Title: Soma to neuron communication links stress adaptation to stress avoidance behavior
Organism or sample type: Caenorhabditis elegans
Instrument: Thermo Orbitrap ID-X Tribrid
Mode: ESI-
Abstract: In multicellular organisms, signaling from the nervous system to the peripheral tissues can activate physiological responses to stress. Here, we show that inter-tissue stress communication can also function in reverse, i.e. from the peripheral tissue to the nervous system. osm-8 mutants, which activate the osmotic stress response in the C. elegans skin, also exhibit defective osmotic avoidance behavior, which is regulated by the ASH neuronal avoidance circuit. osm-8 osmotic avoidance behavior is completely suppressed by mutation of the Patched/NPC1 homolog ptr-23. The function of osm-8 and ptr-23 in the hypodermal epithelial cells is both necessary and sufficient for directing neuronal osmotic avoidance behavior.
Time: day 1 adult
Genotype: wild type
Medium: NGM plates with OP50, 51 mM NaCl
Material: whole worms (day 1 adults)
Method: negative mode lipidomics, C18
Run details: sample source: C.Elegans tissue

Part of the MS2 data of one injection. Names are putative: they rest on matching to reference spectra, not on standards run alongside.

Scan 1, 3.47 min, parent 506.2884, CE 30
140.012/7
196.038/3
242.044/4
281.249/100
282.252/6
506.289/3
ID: Likely formula C24H46NO8P ([M-H]-, ion C24H45NO8P-). Likely class: Glycerophospholipids.
Ranked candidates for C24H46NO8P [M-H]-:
- CCCCCCCCC=CCCCCCCCC(=O)OCC(COP(=O)(O)OCCN)OC=O (in silico): 0.15
- CCCCCCCCC=CCCCCCCCC(=O)OC(COC=O)COP(=O)(O)OCCN (in silico): 0.08
- other: 0.77
Peaks:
- m/z 506.289 precursor
- m/z 281.249 C18H33O2-
- m/z 242.044 C6H13NO7P-
- m/z 140.012 C2H7NO4P-

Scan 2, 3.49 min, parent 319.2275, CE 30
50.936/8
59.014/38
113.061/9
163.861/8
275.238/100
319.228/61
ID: Likely formula C20H32O3 ([M-H]-, ion C20H31O3-).
Peaks:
- m/z 319.228 precursor
- m/z 275.238 C19H31O- loss of CO2
- m/z 113.061 C6H9O2-
- m/z 59.014 C2H3O2-

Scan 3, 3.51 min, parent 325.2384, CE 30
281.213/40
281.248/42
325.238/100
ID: The ion is C19H33O4-.
Peaks:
- m/z 325.238 precursor
- m/z 281.248 C18H33O2- loss of CO2
- m/z 281.213 C17H29O3- loss of C2H4O

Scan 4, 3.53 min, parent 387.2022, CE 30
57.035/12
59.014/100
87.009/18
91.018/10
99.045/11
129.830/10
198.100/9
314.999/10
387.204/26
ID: The ion is C19H31O8-.
Peaks:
- m/z 387.204 precursor
- m/z 99.045 C5H7O2-
- m/z 87.009 C3H3O3-
- m/z 59.014 C2H3O2-
- m/z 57.035 C3H5O-

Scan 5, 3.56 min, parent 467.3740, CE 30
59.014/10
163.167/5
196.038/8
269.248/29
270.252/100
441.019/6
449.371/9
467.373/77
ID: Unknown.

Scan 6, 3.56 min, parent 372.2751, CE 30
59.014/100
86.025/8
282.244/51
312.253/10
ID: The ion is C20H38NO5-.
Peaks:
- m/z 282.244 C17H32NO2- loss of C3H6O3
- m/z 86.025 C3H4NO2-
- m/z 59.014 C2H3O2-

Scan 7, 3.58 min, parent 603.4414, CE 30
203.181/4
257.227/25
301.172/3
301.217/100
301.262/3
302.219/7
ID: The ion is C40H59O4-. Likely class: Fatty Acyls.
Peaks:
- m/z 301.217 C20H29O2-
- m/z 257.227 C19H29-
- m/z 203.181 C15H23-

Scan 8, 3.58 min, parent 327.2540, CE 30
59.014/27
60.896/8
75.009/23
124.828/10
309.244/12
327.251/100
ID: No annotation.

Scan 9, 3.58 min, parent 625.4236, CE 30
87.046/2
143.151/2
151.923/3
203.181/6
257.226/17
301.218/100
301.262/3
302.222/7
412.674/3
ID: The ion is C40H58NaO4-. Another ion of the same compound would help confirm this.
Peaks:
- m/z 301.218 C20H29O2-
- m/z 203.181 C15H23-

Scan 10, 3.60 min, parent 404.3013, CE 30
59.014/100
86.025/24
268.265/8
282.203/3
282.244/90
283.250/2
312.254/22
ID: The ion is C21H42NO6-. Another ion of the same compound would help confirm this.
Peaks:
- m/z 312.254 C18H34NO3- loss of C3H8O3
- m/z 282.244 C17H32NO2-
- m/z 268.265 C17H34NO-
- m/z 86.025 C3H4NO2-
- m/z 59.014 C2H3O2-

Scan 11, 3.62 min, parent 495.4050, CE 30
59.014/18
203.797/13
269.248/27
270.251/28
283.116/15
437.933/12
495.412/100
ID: No annotation.

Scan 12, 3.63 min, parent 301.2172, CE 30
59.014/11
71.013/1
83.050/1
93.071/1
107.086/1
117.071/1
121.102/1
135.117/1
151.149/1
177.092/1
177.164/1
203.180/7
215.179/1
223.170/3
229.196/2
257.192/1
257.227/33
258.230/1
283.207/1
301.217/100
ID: [M-H]- of C20H30O2. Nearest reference: FA 20:5; the fit is partial. May be an in-source fragment of 9.
Peaks:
- m/z 301.217 precursor
- m/z 257.227 C19H29- loss of CO2
- m/z 203.180 C15H23- loss of C5H6O2
- m/z 135.117 C10H15-
- m/z 83.050 C5H7O-
- m/z 59.014 C2H3O2-

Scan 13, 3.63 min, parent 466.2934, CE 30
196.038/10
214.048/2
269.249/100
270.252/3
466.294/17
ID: Level 3: LPE 17:0 | C22H46NO7P | [M-H]-.
Peaks:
- m/z 466.294 precursor
- m/z 269.249 C17H33O2-
- m/z 196.038 C5H11NO5P-

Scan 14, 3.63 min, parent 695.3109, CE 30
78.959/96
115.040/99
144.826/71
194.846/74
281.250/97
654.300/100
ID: Unknown.

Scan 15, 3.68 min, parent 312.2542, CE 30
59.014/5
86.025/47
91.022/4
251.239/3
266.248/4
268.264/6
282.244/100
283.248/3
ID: The ion is C18H34NO3-.
Peaks:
- m/z 282.244 C17H32NO2- loss of CH2O
- m/z 268.264 C17H34NO- loss of CO2
- m/z 86.025 C3H4NO2-
- m/z 59.014 C2H3O2-

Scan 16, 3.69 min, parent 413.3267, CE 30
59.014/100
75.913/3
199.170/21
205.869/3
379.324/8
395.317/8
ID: The ion is C24H45O5-.
Peaks:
- m/z 395.317 C24H43O4- loss of H2O
- m/z 199.170 C12H23O2-
- m/z 59.014 C2H3O2-

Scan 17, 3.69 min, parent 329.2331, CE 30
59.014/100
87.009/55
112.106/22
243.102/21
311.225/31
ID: The ion is C18H33O5-.
Peaks:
- m/z 87.009 C3H3O3-
- m/z 59.014 C2H3O2-

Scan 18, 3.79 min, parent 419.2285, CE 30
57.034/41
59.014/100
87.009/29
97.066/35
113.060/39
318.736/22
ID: The ion is C20H35O9-.
Peaks:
- m/z 113.060 C6H9O2-
- m/z 97.066 C6H9O-
- m/z 87.009 C3H3O3-
- m/z 59.014 C2H3O2-
- m/z 57.034 C3H5O-

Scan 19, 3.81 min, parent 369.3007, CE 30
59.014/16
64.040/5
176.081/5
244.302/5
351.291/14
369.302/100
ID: The ion is C22H41O4-.
Peaks:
- m/z 369.302 precursor
- m/z 351.291 C22H39O3- loss of H2O
- m/z 59.014 C2H3O2-

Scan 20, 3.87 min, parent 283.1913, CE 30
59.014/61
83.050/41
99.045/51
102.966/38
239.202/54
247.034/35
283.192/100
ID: The ion is C16H27O4-.
Peaks:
- m/z 283.192 precursor
- m/z 239.202 C15H27O2- loss of CO2
- m/z 99.045 C5H7O2-
- m/z 83.050 C5H7O-
- m/z 59.014 C2H3O2-

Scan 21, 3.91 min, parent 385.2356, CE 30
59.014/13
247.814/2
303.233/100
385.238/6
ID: No annotation.

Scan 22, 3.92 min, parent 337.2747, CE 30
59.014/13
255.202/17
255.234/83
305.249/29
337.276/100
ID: Likely formula C21H38O3 ([M-H]-, ion C21H37O3-).
Peaks:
- m/z 337.276 precursor
- m/z 305.249 C20H33O2- loss of CH4O
- m/z 255.234 C16H31O2- loss of C5H6O
- m/z 59.014 C2H3O2-
